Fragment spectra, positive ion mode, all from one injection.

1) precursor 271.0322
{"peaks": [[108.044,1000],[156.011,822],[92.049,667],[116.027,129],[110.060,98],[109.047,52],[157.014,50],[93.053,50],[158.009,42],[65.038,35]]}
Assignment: sulfamethizole, C9H10N4O2S2, [M+H]+, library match (level 2). SMILES Cc1nnc(NS(=O)(=O)c2ccc(N)cc2)s1. Class: Benzenoids > Benzene and substituted derivatives. tR 2.5 min.
Peak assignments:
m/z 65.038 C5H5+
m/z 92.049 C6H6N+ (*c1ccc(N)cc1)
m/z 108.044 C6H6NO+
m/z 110.060 C6H8NO+
m/z 116.027 C3H6N3S+
m/z 156.011 C6H6NO2S+ (*S(=O)(=O)c1ccc(N)cc1)

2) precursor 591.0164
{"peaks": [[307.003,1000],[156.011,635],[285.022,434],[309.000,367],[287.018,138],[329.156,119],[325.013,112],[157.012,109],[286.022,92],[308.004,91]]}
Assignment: The ion is C20H18Cl2N8NaO4S2+. Class: Benzene and substituted derivatives. Confidence 0.97. tR 2.8 min.

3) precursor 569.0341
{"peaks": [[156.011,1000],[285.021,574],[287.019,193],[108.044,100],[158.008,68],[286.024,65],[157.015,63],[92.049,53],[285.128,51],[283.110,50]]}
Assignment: The ion is C20H19Cl2N8O4S2+. Class: Benzene and substituted derivatives. Confidence 1.00. tR 2.9 min.
Peak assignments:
m/z 92.049 C6H6N+
m/z 108.044 C6H6NO+

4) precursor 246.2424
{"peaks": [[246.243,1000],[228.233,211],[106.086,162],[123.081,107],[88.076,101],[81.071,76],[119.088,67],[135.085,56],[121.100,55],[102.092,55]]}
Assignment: The ion is C14H32NO2+. Confidence 0.96. tR 3.6 min.
Peak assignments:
m/z 81.071 C6H9+
m/z 88.076 C4H10NO+
m/z 102.092 C5H12NO+
m/z 106.086 C4H12NO2+
m/z 121.100 C9H13+
m/z 228.233 C14H30NO+ (H2O lost)
m/z 246.243 C14H32NO2+ precursor
Chance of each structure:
Myristic acid, CCCCCCCCCCCCCC(=O)O as [M+NH4]+ 22%
2-[decyl(2-hydroxyethyl)amino]ethanol, CCCCCCCCCCN(CCO)CCO as [M+H]+ 11%
none of these 67%

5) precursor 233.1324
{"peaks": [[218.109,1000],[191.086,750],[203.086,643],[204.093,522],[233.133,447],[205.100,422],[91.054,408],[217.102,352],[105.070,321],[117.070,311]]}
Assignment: The ion is C18H17+. Class: Dibenzocycloheptenes. Confidence 1.00. tR 3.7 min.
Peak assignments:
m/z 91.054 C7H7+
m/z 105.070 C8H9+
m/z 117.070 C9H9+
m/z 191.086 C15H11+ (C3H6 lost)
m/z 203.086 C16H11+ (C2H6 lost)
m/z 204.093 C16H12+•
m/z 205.100 C16H13+ (C2H4 lost)
m/z 217.102 C17H13+ (CH4 lost)
m/z 218.109 C17H14+•
m/z 233.133 C18H17+ precursor

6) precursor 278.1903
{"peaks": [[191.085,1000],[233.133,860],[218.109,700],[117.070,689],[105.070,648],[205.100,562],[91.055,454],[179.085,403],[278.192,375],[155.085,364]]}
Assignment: The ion is C20H24N+. Class: Dibenzocycloheptenes. Confidence 1.00. tR 3.7 min.
Peak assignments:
m/z 91.055 C7H7+
m/z 105.070 C8H9+
m/z 117.070 C9H9+
m/z 155.085 C12H11+
m/z 191.085 C15H11+ (C5H13N lost)
m/z 205.100 C16H13+ (C4H11N lost)
m/z 218.109 C17H14+•
m/z 233.133 C18H17+ (C2H7N lost)
m/z 278.192 C20H24N+ precursor

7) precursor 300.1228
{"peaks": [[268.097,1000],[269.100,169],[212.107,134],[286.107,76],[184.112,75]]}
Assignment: C17H18NO4+; most likely C17H17NO4 as [M+H]+. No structure assigned. Class: Coumarins and derivatives. Confidence 1.00. tR 4.2 min.
Peak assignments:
m/z 184.112 C13H14N+
m/z 212.107 C14H14NO+ (C3H4O3 lost)
m/z 268.097 C16H14NO3+ (CH4O lost)
m/z 286.107 C16H16NO4+ (CH2 lost)
Chance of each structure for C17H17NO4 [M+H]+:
COC(=O)c1cc2cc3c4c(c2oc1=O)CCCN4CCC3 (in silico) 20%
none of these 80%

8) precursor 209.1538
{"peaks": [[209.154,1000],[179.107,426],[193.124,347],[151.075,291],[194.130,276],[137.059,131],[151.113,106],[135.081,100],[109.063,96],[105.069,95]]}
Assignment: C13H21O2+; most likely C13H20O2 as [M+H]+. No structure assigned. Class: Pyrans. Confidence 0.95. tR 4.3 min.
Peak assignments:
m/z 105.069 C8H9+
m/z 135.081 C9H11O+ (C4H10O lost)
m/z 151.075 C9H11O2+ (C4H10 lost)
m/z 179.107 C11H15O2+ (C2H6 lost)
m/z 194.130 C12H18O2+•
m/z 209.154 C13H21O2+ precursor

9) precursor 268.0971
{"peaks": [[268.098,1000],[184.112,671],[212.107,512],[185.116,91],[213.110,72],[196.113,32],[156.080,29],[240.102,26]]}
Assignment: The ion is C16H14NO3+. Class: Coumarins and derivatives. May be an in-source fragment. Confidence 0.99. tR 4.5 min.
Peak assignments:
m/z 156.080 C11H10N+
m/z 184.112 C13H14N+ (C3O3 lost)
m/z 196.113 C14H14N+ (C2O3 lost)
m/z 212.107 C14H14NO+ (C2O2 lost)
m/z 268.098 C16H14NO3+ precursor

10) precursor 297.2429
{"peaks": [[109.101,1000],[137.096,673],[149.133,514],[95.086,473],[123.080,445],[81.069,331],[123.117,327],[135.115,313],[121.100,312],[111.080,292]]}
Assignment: The ion is C18H33O3+. Confidence 1.00. tR 5.0 min.
Peak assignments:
m/z 81.069 C6H9+
m/z 95.086 C7H11+
m/z 109.101 C8H13+
m/z 111.080 C7H11O+
m/z 121.100 C9H13+
m/z 123.117 C9H15+
m/z 137.096 C9H13O+
m/z 149.133 C11H17+

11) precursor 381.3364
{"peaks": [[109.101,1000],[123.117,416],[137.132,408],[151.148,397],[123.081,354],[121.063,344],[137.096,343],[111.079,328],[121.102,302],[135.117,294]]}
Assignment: Precursor ion composition C24H45O3+; no structure assigned. tR 6.1 min.
Peak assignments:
m/z 109.101 C8H13+
m/z 111.079 C7H11O+
m/z 121.102 C9H13+
m/z 123.117 C9H15+
m/z 135.117 C10H15+
m/z 137.096 C9H13O+
m/z 137.132 C10H17+
m/z 151.148 C11H19+

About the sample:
Mass spectrometer: impact HD
Preparation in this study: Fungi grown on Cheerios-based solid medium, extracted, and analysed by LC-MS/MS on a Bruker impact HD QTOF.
Sample metadata: run type: pooled QC
Dataset: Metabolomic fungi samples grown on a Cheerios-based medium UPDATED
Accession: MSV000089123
